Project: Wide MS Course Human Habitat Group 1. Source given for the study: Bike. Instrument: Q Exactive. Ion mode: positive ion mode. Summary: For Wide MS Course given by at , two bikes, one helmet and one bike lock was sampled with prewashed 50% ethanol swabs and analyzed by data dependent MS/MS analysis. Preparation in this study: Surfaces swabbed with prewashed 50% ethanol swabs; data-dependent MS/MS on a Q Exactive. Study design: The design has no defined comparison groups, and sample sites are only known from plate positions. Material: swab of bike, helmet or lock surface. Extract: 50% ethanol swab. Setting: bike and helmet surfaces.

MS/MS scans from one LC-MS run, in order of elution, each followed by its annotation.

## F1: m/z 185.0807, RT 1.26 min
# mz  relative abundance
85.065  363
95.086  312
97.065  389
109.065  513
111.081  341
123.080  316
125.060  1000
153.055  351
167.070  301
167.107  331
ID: Likely formula C9H12O4 ([M+H]+, ion C9H13O4+).
Annotated peaks: 85.065 = C5H9O+ | 95.086 = C7H11+ | 97.065 = C6H9O+ | 109.065 = C7H9O+ | 111.081 = C7H11O+ | 125.060 = C7H9O2+ | 153.055 = C8H9O3+ | 167.070 = C9H11O3+

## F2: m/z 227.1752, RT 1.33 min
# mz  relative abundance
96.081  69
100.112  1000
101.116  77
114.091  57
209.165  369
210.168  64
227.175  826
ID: Ion formula C12H23N2O2+; adduct and structure open.
Annotated peaks: 96.081 = C6H10N+ | 100.112 = C6H14N+ | 114.091 = C6H12NO+ | 209.165 = C12H21N2O+ | 227.175 = C12H23N2O2+ (precursor)

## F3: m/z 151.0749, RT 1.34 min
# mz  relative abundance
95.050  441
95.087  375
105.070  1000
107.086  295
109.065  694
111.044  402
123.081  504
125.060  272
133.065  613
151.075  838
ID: Ion formula C9H11O2+; adduct and structure open.
Annotated peaks: 95.050 = C6H7O+ | 105.070 = C8H9+ | 107.086 = C8H11+ | 109.065 = C7H9O+ | 111.044 = C6H7O2+ | 125.060 = C7H9O2+ | 133.065 = C9H9O+ | 151.075 = C9H11O2+ (precursor)

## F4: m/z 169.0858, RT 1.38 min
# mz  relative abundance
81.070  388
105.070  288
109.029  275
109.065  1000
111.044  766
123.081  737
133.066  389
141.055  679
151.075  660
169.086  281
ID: Ion formula C9H13O3+; adduct and structure open.
Annotated peaks: 81.070 = C6H9+ | 105.070 = C8H9+ | 109.029 = C6H5O2+ | 109.065 = C7H9O+ | 111.044 = C6H7O2+ | 141.055 = C7H9O3+ | 151.075 = C9H11O2+ | 169.086 = C9H13O3+ (precursor)

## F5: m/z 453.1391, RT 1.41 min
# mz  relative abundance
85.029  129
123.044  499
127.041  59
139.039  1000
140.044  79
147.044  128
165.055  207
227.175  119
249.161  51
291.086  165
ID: Likely formula C21H24O11 ([M+H]+, ion C21H25O11+). Likely class: Flavonoids.
Annotated peaks: 85.029 = C4H5O2+ | 123.044 = C7H7O2+ | 139.039 = C7H7O3+ | 147.044 = C9H7O2+ | 165.055 = C9H9O3+ | 291.086 = C15H15O6+
Candidates for C21H24O11 [M+H]+, with the chance of each: 0.50 Catechin 7-O-glucopyranoside, OCC1OC(Oc2cc(O)c3c(c2)OC(c2ccc(O)c(O)c2)C(O)C3)C(O)C(O)C1O | 0.17 Catechin-5-O-glucoside, OCC1OC(Oc2cc(O)cc3c2CC(O)C(c2ccc(O)c(O)c2)O3)C(O)C(O)C1O | 0.07 Catechin 4'-O-glucopyranoside, OCC1OC(Oc2ccc(C3Oc4cc(O)cc(O)c4CC3O)cc2O)C(O)C(O)C1O | 0.05 Catechin 3'-glucoside, OCC1OC(Oc2cc(C3Oc4cc(O)cc(O)c4CC3O)ccc2O)C(O)C(O)C1O | 0.21 other

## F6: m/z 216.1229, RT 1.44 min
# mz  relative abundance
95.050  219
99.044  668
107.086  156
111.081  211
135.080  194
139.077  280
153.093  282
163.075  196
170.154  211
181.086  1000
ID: Ion formula C10H18NO4+; adduct and structure open.
Annotated peaks: 95.050 = C6H7O+ | 99.044 = C5H7O2+ | 107.086 = C8H11+ | 111.081 = C7H11O+ | 163.075 = C10H11O2+ | 181.086 = C10H13O3+

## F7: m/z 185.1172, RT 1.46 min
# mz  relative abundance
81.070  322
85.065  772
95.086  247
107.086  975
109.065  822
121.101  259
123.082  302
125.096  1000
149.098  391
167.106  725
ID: Likely formula C10H16O3 ([M+H]+, ion C10H17O3+).
Annotated peaks: 81.070 = C6H9+ | 85.065 = C5H9O+ | 95.086 = C7H11+ | 107.086 = C8H11+ | 109.065 = C7H9O+ | 121.101 = C9H13+ | 167.106 = C10H15O2+
Candidates for C10H16O3 [M+H]+, with the chance of each: 0.14 3-isopropenyl-6-oxoheptanoic acid, C=C(C)C(CCC(C)=O)CC(=O)O | 0.86 other

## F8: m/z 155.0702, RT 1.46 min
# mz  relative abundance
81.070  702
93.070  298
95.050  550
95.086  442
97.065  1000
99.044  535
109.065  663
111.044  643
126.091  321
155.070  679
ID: Ion formula C8H11O3+; adduct and structure open.
Annotated peaks: 81.070 = C6H9+ | 93.070 = C7H9+ | 95.050 = C6H7O+ | 97.065 = C6H9O+ | 99.044 = C5H7O2+ | 109.065 = C7H9O+ | 111.044 = C6H7O2+ | 155.070 = C8H11O3+ (precursor)

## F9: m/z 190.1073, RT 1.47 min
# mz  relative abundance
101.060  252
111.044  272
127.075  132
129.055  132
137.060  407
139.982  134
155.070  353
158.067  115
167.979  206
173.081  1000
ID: Ion formula C8H16NO4+; adduct and structure open.
Annotated peaks: 101.060 = C5H9O2+ | 111.044 = C6H7O2+ | 127.075 = C7H11O2+ | 129.055 = C6H9O3+ | 137.060 = C8H9O2+ | 155.070 = C8H11O3+ | 173.081 = C8H13O4+

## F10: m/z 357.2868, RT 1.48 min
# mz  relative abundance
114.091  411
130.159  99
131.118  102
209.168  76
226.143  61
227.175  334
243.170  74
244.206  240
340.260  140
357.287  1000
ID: Likely formula C18H36N4O3 ([M+H]+, ion C18H37N4O3+).
Annotated peaks: 114.091 = C6H12NO+ | 130.159 = C8H20N+ | 131.118 = C6H15N2O+ | 226.143 = C12H20NO3+ | 227.175 = C12H23N2O2+ | 243.170 = C12H23N2O3+ | 244.206 = C17H26N+ | 340.260 = C18H34N3O3+ | 357.287 = C18H37N4O3+ (precursor)
Candidates for C18H36N4O3 [M+H]+, with the chance of each: 0.21 NCCCCCC(=O)NCCCCCC(=O)NCCCCCC(N)=O (in silico) | 0.79 other

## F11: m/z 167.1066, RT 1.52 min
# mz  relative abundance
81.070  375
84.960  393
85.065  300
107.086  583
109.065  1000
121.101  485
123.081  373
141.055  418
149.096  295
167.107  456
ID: Ion formula C10H15O2+; adduct and structure open.
Annotated peaks: 81.070 = C6H9+ | 85.065 = C5H9O+ | 107.086 = C8H11+ | 109.065 = C7H9O+ | 121.101 = C9H13+ | 149.096 = C10H13O+ | 167.107 = C10H15O2+ (precursor)

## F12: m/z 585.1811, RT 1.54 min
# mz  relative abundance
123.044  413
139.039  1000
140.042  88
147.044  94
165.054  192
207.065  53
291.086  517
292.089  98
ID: Ion formula C26H33O15+; adduct and structure open. Likely class: Flavonoids.
Annotated peaks: 123.044 = C7H7O2+ | 139.039 = C7H7O3+ | 147.044 = C9H7O2+ | 165.054 = C9H9O3+ | 207.065 = C11H11O4+ | 291.086 = C15H15O6+

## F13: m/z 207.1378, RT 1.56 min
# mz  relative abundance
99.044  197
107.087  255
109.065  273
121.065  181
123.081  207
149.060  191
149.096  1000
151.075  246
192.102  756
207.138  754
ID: Likely formula C13H18O2 ([M+H]+, ion C13H19O2+).
Annotated peaks: 99.044 = C5H7O2+ | 109.065 = C7H9O+ | 121.065 = C8H9O+ | 149.060 = C9H9O2+ | 149.096 = C10H13O+ | 151.075 = C9H11O2+ | 207.138 = C13H19O2+ (precursor)

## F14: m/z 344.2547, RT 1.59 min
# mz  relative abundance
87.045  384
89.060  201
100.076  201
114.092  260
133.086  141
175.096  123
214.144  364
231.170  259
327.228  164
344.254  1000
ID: Likely formula C17H33N3O4 ([M+H]+, ion C17H34N3O4+).
Annotated peaks: 87.045 = C4H7O2+ | 100.076 = C5H10NO+ | 114.092 = C6H12NO+ | 175.096 = C8H15O4+ | 214.144 = C11H20NO3+ | 231.170 = C11H23N2O3+ | 327.228 = C17H31N2O4+ | 344.254 = C17H34N3O4+ (precursor)
Candidates for C17H33N3O4 [M+H]+, with the chance of each: 0.13 NCCCCCC(=O)NCCCCCC(=O)NCCCCC(=O)O (in silico) | 0.07 CC(C)C(NC(=O)CCCCCNC(=O)CCCCCN)C(=O)O (in silico) | 0.80 other

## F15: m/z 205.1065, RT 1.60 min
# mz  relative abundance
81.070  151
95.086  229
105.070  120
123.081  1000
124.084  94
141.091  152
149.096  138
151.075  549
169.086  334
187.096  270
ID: Likely formula C9H16O5 ([M+H]+, ion C9H17O5+).
Annotated peaks: 81.070 = C6H9+ | 95.086 = C7H11+ | 105.070 = C8H9+ | 141.091 = C8H13O2+ | 151.075 = C9H11O2+ | 169.086 = C9H13O3+ | 187.096 = C9H15O4+

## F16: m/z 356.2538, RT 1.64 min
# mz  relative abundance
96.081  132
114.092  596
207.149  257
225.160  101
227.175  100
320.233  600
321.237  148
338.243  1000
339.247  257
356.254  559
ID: Ion formula C18H34N3O4+; adduct and structure open.
Annotated peaks: 96.081 = C6H10N+ | 114.092 = C6H12NO+ | 207.149 = C12H19N2O+ | 225.160 = C12H21N2O2+ | 227.175 = C12H23N2O2+ | 320.233 = C18H30N3O2+ | 338.243 = C18H32N3O3+ | 356.254 = C18H34N3O4+ (precursor)

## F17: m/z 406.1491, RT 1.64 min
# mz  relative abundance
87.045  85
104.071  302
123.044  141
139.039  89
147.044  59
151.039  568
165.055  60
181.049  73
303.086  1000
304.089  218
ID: Likely formula C20H23NO8 ([M+H]+, ion C20H24NO8+). Likely class: Flavonoids.
Annotated peaks: 87.045 = C4H7O2+ | 104.071 = C4H10NO2+ | 123.044 = C7H7O2+ | 139.039 = C7H7O3+ | 147.044 = C9H7O2+ | 151.039 = C8H7O3+ | 165.055 = C9H9O3+ | 181.049 = C9H9O4+ | 303.086 = C16H15O6+
Candidates for C20H23NO8 [M+H]+, with the chance of each: 0.20 O=C(O)CCCNCc1c(O)cc(O)c2c1OC(c1ccc(O)c(O)c1)C(O)C2 (in silico) | 0.80 other

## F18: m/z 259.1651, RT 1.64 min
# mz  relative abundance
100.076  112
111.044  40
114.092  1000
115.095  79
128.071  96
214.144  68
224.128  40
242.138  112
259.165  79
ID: Likely formula C12H22N2O4 ([M+H]+, ion C12H23N2O4+).
Annotated peaks: 100.076 = C5H10NO+ | 111.044 = C6H7O2+ | 114.092 = C6H12NO+ | 128.071 = C6H10NO2+ | 214.144 = C11H20NO3+ | 224.128 = C12H18NO3+ | 242.138 = C12H20NO4+ | 259.165 = C12H23N2O4+ (precursor)
Candidates for C12H22N2O4 [M+H]+, with the chance of each: 0.15 NC(=O)CCCCCNC(=O)CCCCC(=O)O (in silico) | 0.85 other

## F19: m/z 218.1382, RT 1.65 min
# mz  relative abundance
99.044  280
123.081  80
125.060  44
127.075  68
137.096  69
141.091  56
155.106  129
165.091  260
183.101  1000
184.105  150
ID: Likely formula C10H16O4 ([M+NH4]+, ion C10H20NO4+).
Annotated peaks: 99.044 = C5H7O2+ | 125.060 = C7H9O2+ | 127.075 = C7H11O2+ | 137.096 = C9H13O+ | 141.091 = C8H13O2+ | 155.106 = C9H15O2+ | 165.091 = C10H13O2+ | 183.101 = C10H15O3+
Candidates for C10H16O4 [M+NH4]+, with the chance of each: 0.18 6,9-dioxo-decanoic acid, CC(=O)CCC(=O)CCCCC(=O)O | 0.82 other

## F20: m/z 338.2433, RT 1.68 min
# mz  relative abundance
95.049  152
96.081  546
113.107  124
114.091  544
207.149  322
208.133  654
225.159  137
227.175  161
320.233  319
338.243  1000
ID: Ion formula C18H32N3O3+; adduct and structure open. Possibly an in-source product of F16.
Annotated peaks: 95.049 = C6H7O+ | 96.081 = C6H10N+ | 113.107 = C6H13N2+ | 114.091 = C6H12NO+ | 207.149 = C12H19N2O+ | 208.133 = C12H18NO2+ | 225.159 = C12H21N2O2+ | 227.175 = C12H23N2O2+ | 320.233 = C18H30N3O2+ | 338.243 = C18H32N3O3+ (precursor)

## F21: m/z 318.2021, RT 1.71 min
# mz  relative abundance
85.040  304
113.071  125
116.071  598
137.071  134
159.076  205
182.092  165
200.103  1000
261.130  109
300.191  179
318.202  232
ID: Ion formula probably C14H28N3O5+.
Annotated peaks: 85.040 = C3H5N2O+ | 113.071 = C5H9N2O+ | 116.071 = C5H10NO2+ | 137.071 = C7H9N2O+ | 159.076 = C6H11N2O3+ | 200.103 = C8H14N3O3+ | 300.191 = C14H26N3O4+ | 318.202 = C14H28N3O5+ (precursor)

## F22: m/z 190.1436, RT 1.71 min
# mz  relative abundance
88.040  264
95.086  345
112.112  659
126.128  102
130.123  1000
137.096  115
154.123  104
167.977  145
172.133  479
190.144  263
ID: Likely formula C9H19NO3 ([M+H]+, ion C9H20NO3+). Likely class: Carboxylic acids and derivatives.
Annotated peaks: 88.040 = C3H6NO2+ | 95.086 = C7H11+ | 112.112 = C7H14N+ | 126.128 = C8H16N+ | 130.123 = C7H16NO+ | 137.096 = C9H13O+ | 154.123 = C9H16NO+ | 172.133 = C9H18NO2+ | 190.144 = C9H20NO3+ (precursor)
Candidates for C9H19NO3 [M+H]+, with the chance of each: 0.13 CCCCCC(O)C(N)CC(=O)O (in silico) | 0.87 other

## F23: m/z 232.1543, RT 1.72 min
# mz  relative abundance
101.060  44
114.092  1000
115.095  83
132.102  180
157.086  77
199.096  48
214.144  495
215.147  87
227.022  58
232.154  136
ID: Ion formula C11H22NO4+; adduct and structure open.
Annotated peaks: 101.060 = C5H9O2+ | 114.092 = C6H12NO+ | 132.102 = C6H14NO2+ | 157.086 = C8H13O3+ | 214.144 = C11H20NO3+ | 232.154 = C11H22NO4+ (precursor)

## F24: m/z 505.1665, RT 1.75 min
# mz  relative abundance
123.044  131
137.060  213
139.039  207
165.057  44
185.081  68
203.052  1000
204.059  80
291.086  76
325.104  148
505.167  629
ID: Tentative: Hovetrichoside A (C23H30O11, [M+Na]+), COc1cc(C(CO)C(OC2OC(CO)C(O)C(O)C2O)c2ccc(O)c(OC)c2)ccc1O, or a close isomer. Compound class: Phenylpropanoids and polyketides / Stilbenes.
Annotated peaks: 137.060 = C8H9O2+ | 203.052 = C6H12NaO6+ | 325.104 = C17H18NaO5+ | 505.167 = C23H30NaO11+ (precursor)

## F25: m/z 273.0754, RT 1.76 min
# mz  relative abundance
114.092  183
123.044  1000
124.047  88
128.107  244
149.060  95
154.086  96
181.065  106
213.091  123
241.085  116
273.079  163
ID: Ion formula C15H13O5+; adduct and structure open.
Annotated peaks: 123.044 = C7H7O2+ | 149.060 = C9H9O2+ | 181.065 = C13H9O+

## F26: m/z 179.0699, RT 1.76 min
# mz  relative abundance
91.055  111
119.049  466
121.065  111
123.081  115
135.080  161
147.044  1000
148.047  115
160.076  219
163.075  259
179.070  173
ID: Ion formula C10H11O3+; adduct and structure open.
Annotated peaks: 91.055 = C7H7+ | 119.049 = C8H7O+ | 121.065 = C8H9O+ | 147.044 = C9H7O2+ | 179.070 = C10H11O3+ (precursor)

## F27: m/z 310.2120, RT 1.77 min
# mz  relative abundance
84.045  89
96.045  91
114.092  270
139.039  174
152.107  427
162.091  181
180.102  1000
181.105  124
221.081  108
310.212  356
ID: Ion formula C16H28N3O3+; adduct and structure open.
Annotated peaks: 84.045 = C4H6NO+ | 96.045 = C5H6NO+ | 114.092 = C6H12NO+ | 139.039 = C7H7O3+ | 152.107 = C9H14NO+ | 162.091 = C10H12NO+ | 180.102 = C10H14NO2+ | 310.212 = C16H28N3O3+ (precursor)

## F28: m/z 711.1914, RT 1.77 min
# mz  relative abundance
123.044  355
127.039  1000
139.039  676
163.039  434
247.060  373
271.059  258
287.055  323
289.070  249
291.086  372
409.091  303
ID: Likely formula C35H34O16 ([M+H]+, ion C35H35O16+). Likely class: Flavonoids.
Annotated peaks: 123.044 = C7H7O2+ | 127.039 = C6H7O3+ | 139.039 = C7H7O3+ | 163.039 = C9H7O3+ | 247.060 = C13H11O5+ | 271.059 = C15H11O5+ | 287.055 = C15H11O6+ | 289.070 = C15H13O6+ | 291.086 = C15H15O6+ | 409.091 = C22H17O8+
Candidates for C35H34O16 [M+H]+, with the chance of each: 0.16 Oc1cc(O)c2c(c1)OC(c1ccc(O)c(O)c1)C(OC1OCC(O)C(O)C1O)C2c1c(O)cc(O)c2c1OC(c1ccc(O)c(O)c1)C(O)C2 (in silico) | 0.06 Oc1cc(O)c2c(c1)OC(c1ccc(O)c(O)c1)C(O)C2c1c(OC2OCC(O)C(O)C2O)cc(O)c2c1OC(c1ccc(O)c(O)c1)C(O)C2 | 0.78 other

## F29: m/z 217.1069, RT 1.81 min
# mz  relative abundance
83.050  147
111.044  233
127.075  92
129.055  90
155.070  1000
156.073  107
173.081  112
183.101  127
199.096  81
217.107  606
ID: Ion formula probably C10H17O5+.
Annotated peaks: 83.050 = C5H7O+ | 111.044 = C6H7O2+ | 127.075 = C7H11O2+ | 129.055 = C6H9O3+ | 155.070 = C8H11O3+ | 173.081 = C8H13O4+ | 199.096 = C10H15O4+ | 217.107 = C10H17O5+ (precursor)

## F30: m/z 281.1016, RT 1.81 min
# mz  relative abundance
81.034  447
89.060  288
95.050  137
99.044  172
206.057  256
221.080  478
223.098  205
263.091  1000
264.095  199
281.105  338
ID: Ion formula C14H17O6+; adduct and structure open.
Annotated peaks: 81.034 = C5H5O+ | 89.060 = C4H9O2+ | 95.050 = C6H7O+ | 99.044 = C5H7O2+ | 206.057 = C11H10O4+• | 221.080 = C12H13O4+ | 263.091 = C14H15O5+ | 281.105 = C14H17O6+ (precursor)

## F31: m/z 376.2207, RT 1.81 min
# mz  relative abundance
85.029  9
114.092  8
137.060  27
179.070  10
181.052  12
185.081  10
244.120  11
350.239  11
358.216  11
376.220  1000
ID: Ion formula C18H31N3NaO4+; adduct and structure open. This ion alone may not settle the call.
Annotated peaks: 85.029 = C4H5O2+ | 114.092 = C6H12NO+ | 137.060 = C8H9O2+ | 179.070 = C10H11O3+ | 181.052 = C12H7NO+• | 185.081 = C9H13O4+ | 244.120 = C12H17N2NaO2+• | 376.220 = C18H31N3NaO4+ (precursor)

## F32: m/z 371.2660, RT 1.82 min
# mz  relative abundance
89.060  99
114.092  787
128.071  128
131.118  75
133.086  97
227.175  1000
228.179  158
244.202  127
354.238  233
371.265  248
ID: Likely formula C18H34N4O4 ([M+H]+, ion C18H35N4O4+). Likely class: Fatty Acyls.
Annotated peaks: 114.092 = C6H12NO+ | 128.071 = C6H10NO2+ | 131.118 = C6H15N2O+ | 227.175 = C12H23N2O2+ | 244.202 = C12H26N3O2+ | 354.238 = C18H32N3O4+ | 371.265 = C18H35N4O4+ (precursor)
Candidates for C18H34N4O4 [M+H]+, with the chance of each: 0.22 NC(=O)CCCCCNC(=O)CCCCCNC(=O)CCCCC(N)=O (in silico) | 0.78 other

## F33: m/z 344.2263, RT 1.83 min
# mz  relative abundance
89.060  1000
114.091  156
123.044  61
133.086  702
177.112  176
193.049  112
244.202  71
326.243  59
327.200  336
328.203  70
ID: Best structure, with high confidence: heptaethylene glycol, OCCOCCOCCOCCOCCOCCOCCO (C14H30O8, [M+NH4]+). Likely class: Organooxygen compounds.
Annotated peaks: 89.060 = C4H9O2+ (piece *CCOCCO) | 123.044 = C7H7O2+ | 133.086 = C6H13O3+ (piece *CCOCCOCCO) | 177.112 = C8H17O4+ (piece *CCOCCOCCOCCO)
Candidates for C14H30O8 [M+NH4]+, with the chance of each: 0.93 heptaethylene glycol, OCCOCCOCCOCCOCCOCCOCCO | 0.07 other

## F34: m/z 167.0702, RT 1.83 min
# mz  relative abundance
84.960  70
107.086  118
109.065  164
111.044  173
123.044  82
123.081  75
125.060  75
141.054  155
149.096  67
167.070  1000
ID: Ion formula C9H11O3+; adduct and structure open.
Annotated peaks: 109.065 = C7H9O+ | 111.044 = C6H7O2+ | 123.044 = C7H7O2+ | 125.060 = C7H9O2+ | 141.054 = C7H9O3+ | 167.070 = C9H11O3+ (precursor)

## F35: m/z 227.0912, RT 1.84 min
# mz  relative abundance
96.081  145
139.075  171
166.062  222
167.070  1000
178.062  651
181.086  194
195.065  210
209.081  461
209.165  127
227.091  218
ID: Ion formula C11H15O5+; adduct and structure open.
Annotated peaks: 139.075 = C8H11O2+ | 166.062 = C9H10O3+• | 167.070 = C9H11O3+ | 178.062 = C10H10O3+• | 181.086 = C10H13O3+ | 195.065 = C10H11O4+ | 209.081 = C11H13O4+ | 227.091 = C11H15O5+ (precursor)

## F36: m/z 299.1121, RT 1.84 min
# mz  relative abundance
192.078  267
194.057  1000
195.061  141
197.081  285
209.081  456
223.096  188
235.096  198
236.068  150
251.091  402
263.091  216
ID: Ion formula C14H19O7+; adduct and structure open.
Annotated peaks: 192.078 = C11H12O3+• | 194.057 = C10H10O4+• | 197.081 = C10H13O4+ | 209.081 = C11H13O4+ | 223.096 = C12H15O4+ | 235.096 = C13H15O4+ | 236.068 = C12H12O5+• | 251.091 = C13H15O5+ | 263.091 = C14H15O5+

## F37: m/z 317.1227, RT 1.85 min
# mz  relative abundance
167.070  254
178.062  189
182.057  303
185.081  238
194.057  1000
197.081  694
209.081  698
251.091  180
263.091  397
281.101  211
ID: Likely formula C14H20O8 ([M+H]+, ion C14H21O8+).
Annotated peaks: 167.070 = C9H11O3+ | 178.062 = C10H10O3+• | 182.057 = C9H10O4+• | 185.081 = C9H13O4+ | 194.057 = C10H10O4+• | 197.081 = C10H13O4+ | 209.081 = C11H13O4+ | 251.091 = C13H15O5+ | 263.091 = C14H15O5+ | 281.101 = C14H17O6+

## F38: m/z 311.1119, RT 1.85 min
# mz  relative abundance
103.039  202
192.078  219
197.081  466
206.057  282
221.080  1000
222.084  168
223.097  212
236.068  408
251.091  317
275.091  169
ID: Ion formula C15H19O7+; adduct and structure open.
Annotated peaks: 103.039 = C4H7O3+ | 192.078 = C11H12O3+• | 197.081 = C10H13O4+ | 206.057 = C11H10O4+• | 221.080 = C12H13O4+ | 223.097 = C12H15O4+ | 236.068 = C12H12O5+• | 251.091 = C13H15O5+ | 275.091 = C15H15O5+
